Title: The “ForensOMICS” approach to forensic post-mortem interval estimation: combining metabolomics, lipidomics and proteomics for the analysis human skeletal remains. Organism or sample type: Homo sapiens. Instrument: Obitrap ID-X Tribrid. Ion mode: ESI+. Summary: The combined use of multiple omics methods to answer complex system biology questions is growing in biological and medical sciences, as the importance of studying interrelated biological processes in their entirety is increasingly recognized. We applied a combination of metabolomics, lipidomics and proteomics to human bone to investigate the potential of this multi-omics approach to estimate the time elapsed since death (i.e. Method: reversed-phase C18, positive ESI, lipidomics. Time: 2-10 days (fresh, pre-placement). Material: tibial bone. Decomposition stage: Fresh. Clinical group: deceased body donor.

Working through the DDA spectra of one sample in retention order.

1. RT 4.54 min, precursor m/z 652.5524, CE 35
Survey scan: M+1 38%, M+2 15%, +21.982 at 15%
89.0596 30
101.0666 20
133.0861 39
133.0936 22
311.2584 71 C19H35O3+
320.2380 22 C23H30N+
335.2584 63 C21H35O3+
550.0359 23
571.4733 100 C37H63O4+ (C2H11NO2 lost)
589.4808 47 C37H65O5+ (C2H9NO lost)
Result: The ion is C39H74NO6+. Class: Glycerolipids. Estimated probability 0.96.

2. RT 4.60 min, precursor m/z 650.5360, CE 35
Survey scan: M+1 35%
81.0700 8 C6H9+
89.0595 5
95.0856 9 C7H11+
121.1012 10 C9H13+
135.1169 8 C10H15+
149.1324 5 C11H17+
179.1432 22 C12H19O+
184.0733 6
243.2114 6 C18H27+
261.2211 11 C18H29O+
277.2162 21 C18H29O2+
311.2585 25 C19H35O3+
335.2584 13 C21H35O3+
337.2741 20 C21H37O3+
351.2537 18 C21H35O4+
587.4673 100 C37H63O5+ (C2H9NO lost)
597.4893 8 C39H65O4+ (2 H2O + NH3 lost)
615.4984 31 C39H67O5+ (H2O + NH3 lost)
Result: Ion C39H72NO6+, likely [M+NH4]+ of C39H68O6; structure open. Class: Glycerolipids. Estimated probability 0.74.

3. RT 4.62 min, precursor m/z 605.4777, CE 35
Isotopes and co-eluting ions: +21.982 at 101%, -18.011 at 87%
81.0699 13 C6H9+
93.0697 12 C7H9+
142.9358 13
179.1432 49 C12H19O+
184.1950 11
259.3215 12
277.2159 42 C18H29O2+
311.2579 31 C19H35O3+
381.9060 12
467.7919 13
502.1958 12
587.4672 100 C37H63O5+ (H2O lost)
605.4745 18 precursor
Result: The ion is C37H65O6+. Class: Glycerolipids. Estimated probability 0.97.

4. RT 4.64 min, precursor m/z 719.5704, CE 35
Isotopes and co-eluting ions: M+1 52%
86.0970 10 C5H12N+
125.0007 5 C2H6O4P+
184.0747 100 C12H10NO+
Result: Ion C39H80N2O7P+, likely [M+H]+ of C39H79N2O7P; structure open. Estimated probability 0.91.

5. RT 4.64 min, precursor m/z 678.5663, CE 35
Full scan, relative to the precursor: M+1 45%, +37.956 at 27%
81.0698 15 C6H9+
93.0698 11 C7H9+
95.0855 14 C7H11+
109.1011 9 C8H13+
116.0707 7
121.1008 13 C9H13+
142.8363 7
161.1326 9 C12H17+
163.1476 16 C12H19+
178.8907 7
243.2111 19 C18H27+
261.2214 30 C18H29O+
307.7089 9
335.2585 41 C21H35O3+
337.2740 71 C21H37O3+
597.4883 37 C39H65O4+ (C2H11NO2 lost)
615.4981 100 C39H67O5+ (C2H9NO lost)
Result: Ion C41H76NO6+, likely [M+NH4]+ of C41H72O6; structure open. Class: Glycerolipids. Estimated probability 0.96.

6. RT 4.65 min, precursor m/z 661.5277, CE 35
86.0964 7 C5H12N+
89.0596 4
124.9997 4 C2H6O4P+
184.0734 100 C5H15NO4P+
Result: Ion C36H74N2O6P+, likely [M+H]+ of C36H73N2O6P; structure open. Class: Sphingolipids. Estimated probability 0.98.

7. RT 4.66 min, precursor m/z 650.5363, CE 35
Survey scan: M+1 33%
81.0699 29 C6H9+
93.0698 20 C7H9+
95.0854 30 C7H11+
105.0699 13 C8H9+
109.1012 10 C8H13+
121.1012 14 C9H13+
135.1168 23 C10H15+
179.1427 20 C12H19O+
243.2112 10 C18H27+
261.2216 20 C18H29O+
277.2165 19 C18H29O2+
311.2584 27 C19H35O3+
335.2584 39 C21H35O3+
337.2738 47 C21H37O3+
351.2546 16 C24H33NO+•
587.4677 100 C37H63O5+ (C2H9NO lost)
597.4885 46 C39H65O4+ (2 H2O + NH3 lost)
615.4984 98 C39H67O5+ (H2O + NH3 lost)
Result: Ion C39H72NO6+, likely [M+NH4]+ of C39H68O6; structure open. Class: Glycerolipids. Estimated probability 0.74.

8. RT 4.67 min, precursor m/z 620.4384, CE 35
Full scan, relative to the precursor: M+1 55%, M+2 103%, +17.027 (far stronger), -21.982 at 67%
89.0596 80 C4H9O2+
133.0860 56 C6H13O3+
227.2009 26 C14H27O2+
233.1904 26 C16H25O+
276.2396 22
277.2154 32 C18H29O2+
317.8267 21
330.1437 19
547.7570 19
603.4104 37 C32H59O10+ (NH3 lost)
620.4399 100 precursor
Result: Ion C32H62NO10+, likely [M+NH4]+ of C32H58O10; structure open. Estimated probability 0.93.
Candidates for C32H58O10 [M+NH4]+, with the chance of each: 0.36 Igepal CA, CC(C)(C)CC(C)(C)c1ccc(OCCOCCOCCOCCOCCOCCOCCOCCOCCO)cc1; 0.17 CCCCCCCCc1ccc(OCCOCCOCCOCCOCCOCCOCCOCCOCCO)cc1; 0.03 CCCCCCCCc1ccccc1OCCOCCOCCOCCOCCOCCOCCOCCOCCO; 0.44 other

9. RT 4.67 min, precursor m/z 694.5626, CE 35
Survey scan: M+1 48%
81.0699 14 C6H9+
83.0856 8 C6H11+
91.0538 7 C7H7+
95.0855 18 C7H11+
109.1012 15 C8H13+
121.1009 13 C9H13+
170.0832 6
277.2168 10 C18H29O2+
293.2117 24 C18H29O3+
337.2747 30 C21H37O3+
351.2546 8
415.4857 7
491.3741 100 C30H51O5+
531.4058 24
631.4926 20 C39H67O6+ (C2H9NO lost)
660.2695 6
Result: Ion formula probably C41H76NO7+. This ion alone may not settle the call. Estimated probability 0.55.

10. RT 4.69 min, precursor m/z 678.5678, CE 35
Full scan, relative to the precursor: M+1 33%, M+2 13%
81.0698 16 C6H9+
93.0698 10 C7H9+
95.0854 28 C7H11+
107.0855 7 C8H11+
119.0856 8 C9H11+
121.1009 13 C9H13+
131.0855 8 C10H11+
133.1012 8 C10H13+
135.1169 8 C10H15+
149.1324 9 C11H17+
163.1483 9 C12H19+
243.2109 16 C18H27+
261.2214 30 C18H29O+
335.2585 41 C21H35O3+
337.2740 50 C21H37O3+
523.4518 7
597.4885 62 C39H65O4+ (C2H11NO2 lost)
615.4984 100 C39H67O5+ (C2H9NO lost)
Result: Ion C41H76NO6+, likely [M+NH4]+ of C41H72O6; structure open. Class: Glycerolipids. Estimated probability 0.95.

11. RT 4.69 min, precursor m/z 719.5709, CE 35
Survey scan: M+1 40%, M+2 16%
86.0970 9 C5H12N+
125.0007 6 C2H6O4P+
184.0747 100 C12H10NO+
Result: Ion C39H80N2O7P+, likely [M+H]+ of C39H79N2O7P; structure open. Estimated probability 0.91.

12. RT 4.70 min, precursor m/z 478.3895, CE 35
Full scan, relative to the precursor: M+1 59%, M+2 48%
71.0855 100 C5H11+
71.0894 28
85.1012 78 C6H13+
149.0233 89 C8H5O3+
151.0967 34 C6H15O4+
178.2168 27
332.8336 28
368.2214 34
421.8632 30
Result: The ion is C29H52NO4+. Estimated probability 0.96.
Candidates for C29H48O4 [M+NH4]+, with the chance of each: 0.16 1-O-decyl 2-O-undecyl benzene-1,2-dicarboxylate, CCCCCCCCCCCOC(=O)c1ccccc1C(=O)OCCCCCCCCCC; 0.05 CC(C)CCCCCCCCCCOC(=O)c1ccccc1C(=O)OCCCCCC(C)C; 0.05 2-(3,18-dimethylnonadecan-4-yloxycarbonyl)benzoic acid, CCC(C)C(CCCCCCCCCCCCCC(C)C)OC(=O)c1ccccc1C(=O)O; 0.04 2-(3-methylicosan-4-yloxycarbonyl)benzoic acid, CCCCCCCCCCCCCCCCC(OC(=O)c1ccccc1C(=O)O)C(C)CC; 0.04 2-(19-methylicosan-5-yloxycarbonyl)benzoic acid, CCCCC(CCCCCCCCCCCCCC(C)C)OC(=O)c1ccccc1C(=O)O; 0.66 other

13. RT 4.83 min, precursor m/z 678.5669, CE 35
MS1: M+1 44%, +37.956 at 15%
79.0542 12 C6H7+
81.0698 29 C6H9+
93.0698 16 C7H9+
95.0854 25 C7H11+
121.1012 11 C9H13+
135.1168 8 C10H15+
149.1324 12 C11H17+
159.1169 9 C12H15+
163.1479 10 C12H19+
173.1325 8 C13H17+
243.2109 19 C18H27+
261.2214 28 C18H29O+
264.2680 7 C18H34N+
335.2585 36 C21H35O3+
337.2740 79 C21H37O3+
523.4494 10
597.4882 64 C39H65O4+ (C2H11NO2 lost)
615.4968 100 C39H67O5+ (C2H9NO lost)
Result: Ion C41H76NO6+, likely [M+NH4]+ of C41H72O6; structure open. Class: Glycerolipids. Estimated probability 0.94.

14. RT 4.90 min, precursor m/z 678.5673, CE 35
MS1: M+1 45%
79.0541 9 C6H7+
81.0698 16 C6H9+
93.0698 9 C7H9+
95.0856 11 C7H11+
121.1013 12 C9H13+
135.1170 9 C10H15+
145.1016 11 C11H13+
149.1322 12 C11H17+
163.1482 8 C12H19+
168.8874 9
259.2055 9 C18H27O+
261.2220 23 C18H29O+
335.2586 36 C21H35O3+
337.2742 49 C21H37O3+
409.0325 10
597.4890 56 C39H65O4+ (C2H11NO2 lost)
615.4966 100 C39H67O5+ (C2H9NO lost)
655.6280 10
Result: Ion C41H76NO6+, likely [M+NH4]+ of C41H72O6; structure open. Class: Glycerolipids. Estimated probability 0.93.

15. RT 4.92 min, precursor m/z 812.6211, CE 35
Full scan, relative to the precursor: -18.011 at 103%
89.9177 20
95.0853 23 C7H11+
96.9854 19
99.0063 29
125.0958 37 C8H13O+
125.1256 27
184.0736 67 C5H15NO4P+
199.9290 35
227.1279 100 C12H19O4+
354.9018 51
366.0729 40
461.4652 46
Result: Fragments are those of a phosphatidylcholine. Mass fits PC 38:3, C46H86NO8P, as [M+H]+. Sum composition; the individual chains are not resolved.

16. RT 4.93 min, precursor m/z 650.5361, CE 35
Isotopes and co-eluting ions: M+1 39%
81.0699 30 C6H9+
93.0700 23 C7H9+
107.0855 20 C8H11+
109.1011 30 C8H13+
133.1010 16 C10H13+
135.1167 17 C10H15+
149.1324 17 C11H17+
161.1329 20 C12H17+
163.1483 18 C12H19+
259.2049 15 C18H27O+
277.2164 40 C18H29O2+
311.2582 31 C19H35O3+
335.2584 42 C21H35O3+
337.2747 47 C21H37O3+
351.2522 15 C21H35O4+
587.4672 93 C37H63O5+ (C2H9NO lost)
597.4882 54 C39H65O4+ (2 H2O + NH3 lost)
615.4976 100 C39H67O5+ (H2O + NH3 lost)
Result: Ion C39H72NO6+, likely [M+NH4]+ of C39H68O6; structure open. Estimated probability 0.71.

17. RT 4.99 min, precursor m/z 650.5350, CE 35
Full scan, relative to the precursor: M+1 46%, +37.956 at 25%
81.0699 23 C6H9+
89.0596 20
93.0699 21 C7H9+
105.0697 13 C8H9+
107.0856 14 C8H11+
121.1010 24 C9H13+
133.1013 18 C10H13+
259.2052 25 C18H27O+
261.2207 17 C18H29O+
277.2162 35 C18H29O2+
311.2568 18 C19H35O3+
333.2423 27 C21H33O3+
335.2572 20 C21H35O3+
337.2744 21 C21H37O3+
339.2895 39 C21H39O3+
587.4672 83 C37H63O5+ (C2H9NO lost)
597.4880 35 C39H65O4+ (2 H2O + NH3 lost)
615.4968 100 C39H67O5+ (H2O + NH3 lost)
Result: Ion C39H72NO6+, likely [M+NH4]+ of C39H68O6; structure open. Estimated probability 0.71.

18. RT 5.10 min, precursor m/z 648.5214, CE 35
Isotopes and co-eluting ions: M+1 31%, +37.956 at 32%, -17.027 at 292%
81.0699 6 C6H9+
95.0856 6 C7H11+
95.8713 4
111.0314 5
133.0860 6
151.1118 11 C10H15O+
239.9427 5
267.7284 5
277.2164 38 C18H29O2+
307.0511 5
337.2744 20 C21H37O3+
351.2533 12 C21H35O4+
422.2172 4
613.4833 100 C39H65O5+ (H2O + NH3 lost)
617.4424 5
Result: Ion formula probably C39H70NO6+.

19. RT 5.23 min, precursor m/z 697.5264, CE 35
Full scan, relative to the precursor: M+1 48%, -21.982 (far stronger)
86.0963 11 C5H12N+
89.0597 4
146.9817 22 C2H5NaO4P+
474.4673 3
514.4599 79
638.4523 100 C34H66NNaO6P+ (C3H9N lost)
697.5250 86 precursor
Result: Lipid SM 32:1;O2 (C37H75N2O6P, [M+Na]+); chains and positions are not fixed. Estimated probability 0.95.

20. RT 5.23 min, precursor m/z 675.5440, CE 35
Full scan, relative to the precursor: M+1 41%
86.0964 10 C5H12N+
124.9998 7 C2H6O4P+
184.0735 100 C5H15NO4P+
675.5457 3 precursor
Result: Ion C37H76N2O6P+, likely [M+H]+ of C37H75N2O6P; structure open. Estimated probability 0.96.

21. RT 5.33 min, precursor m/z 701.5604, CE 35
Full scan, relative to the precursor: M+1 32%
86.0970 11 C5H12N+
125.0007 7 C2H6O4P+
184.0747 100 C12H10NO+
701.5644 4 precursor
Result: Lipid SM 34:2;O2 (C39H77N2O6P, [M+H]+); chains and positions are not fixed. Estimated probability 0.97.

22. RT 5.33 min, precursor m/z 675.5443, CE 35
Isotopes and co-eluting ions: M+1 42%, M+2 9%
86.0964 8 C5H12N+
124.9998 6 C2H6O4P+
184.0735 100 C5H15NO4P+
Result: Ion C37H76N2O6P+, likely [M+H]+ of C37H75N2O6P; structure open. Estimated probability 0.96.

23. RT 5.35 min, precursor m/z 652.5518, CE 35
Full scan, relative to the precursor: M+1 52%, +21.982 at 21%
89.0596 55
95.0854 21 C7H11+
118.0907 18
122.0785 17
133.0857 20
246.9322 18
249.8278 18
266.1632 19
311.2578 23 C19H35O3+
313.2758 20 C22H35N+•
335.2591 36 C21H35O3+
339.2910 32 C24H37N+•
589.4819 100 C37H65O5+ (C2H9NO lost)
599.5015 25 C39H67O4+ (2 H2O + NH3 lost)
617.5146 42 C39H69O5+ (H2O + NH3 lost)
Result: The ion is C39H74NO6+. Estimated probability 0.96.

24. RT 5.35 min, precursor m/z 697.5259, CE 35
86.0964 19 C5H12N+
89.0599 9
95.0856 8 C7H11+
126.1441 6
146.9817 25 C2H5NaO4P+
166.8077 5
195.1376 5 C12H19O2+
212.2131 5
301.2327 6
339.2897 10
340.2928 10
347.6743 6
514.4604 75
533.4218 10
534.4242 58
638.4523 95 C34H66NNaO6P+ (C3H9N lost)
697.5252 100 precursor
Result: Lipid SM 32:1;O2 (C37H75N2O6P, [M+Na]+); chains and positions are not fixed. Estimated probability 0.91.

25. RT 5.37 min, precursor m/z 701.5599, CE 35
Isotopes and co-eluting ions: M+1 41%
85.1017 4 C6H13+
86.0970 9 C5H12N+
87.0446 6 C4H7O2+
89.0603 34
117.0918 5 C6H13O2+
125.0006 6 C2H6O4P+
133.0868 22
177.1134 12
184.0747 100 C12H10NO+
185.0782 23
186.0791 11
221.1401 7
686.5203 4
Result: Lipid SM 34:2;O2 (C39H77N2O6P, [M+H]+); chains and positions are not fixed. Estimated probability 0.93.

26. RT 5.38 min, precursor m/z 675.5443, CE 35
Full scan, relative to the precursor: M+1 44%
86.0963 10 C5H12N+
124.9998 6 C2H6O4P+
184.0735 100 C5H15NO4P+
Result: Level 3: SM 32:1;O2 | C37H75N2O6P | [M+H]+. Sum composition; the individual chains are not resolved.

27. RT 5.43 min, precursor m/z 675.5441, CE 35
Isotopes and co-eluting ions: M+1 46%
86.0965 8 C5H12N+
89.0596 4
124.9998 7 C2H6O4P+
133.0860 3
184.0735 100 C5H15NO4P+
185.0768 15
588.4244 4
613.4816 4
Result: sphingomyelin; SM 32:1;O2; C37H75N2O6P; [M+H]+.

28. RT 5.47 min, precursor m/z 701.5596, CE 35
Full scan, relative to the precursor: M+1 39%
86.0970 9 C5H12N+
125.0007 7 C2H6O4P+
184.0748 100 C12H10NO+
Result: Lipid SM 34:2;O2 (C39H77N2O6P, [M+H]+); chains and positions are not fixed. Estimated probability 0.97.

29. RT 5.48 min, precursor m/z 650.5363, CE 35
81.0698 27 C6H9+
83.1134 22
111.0569 19
131.9845 23
135.0432 25 C8H7O2+
160.0647 21
181.8001 21
211.1778 21
339.2905 55 C21H39O3+
351.2521 27 C21H35O4+
476.5617 22
493.3897 39 C30H53O5+ (C9H19NO lost)
533.4210 84 C33H57O5+ (C6H15NO lost)
615.4992 100 C39H67O5+ (H2O + NH3 lost)
632.5273 30
638.5687 21
Result: The ion is C39H72NO6+. This ion alone may not settle the call. Estimated probability 0.92.
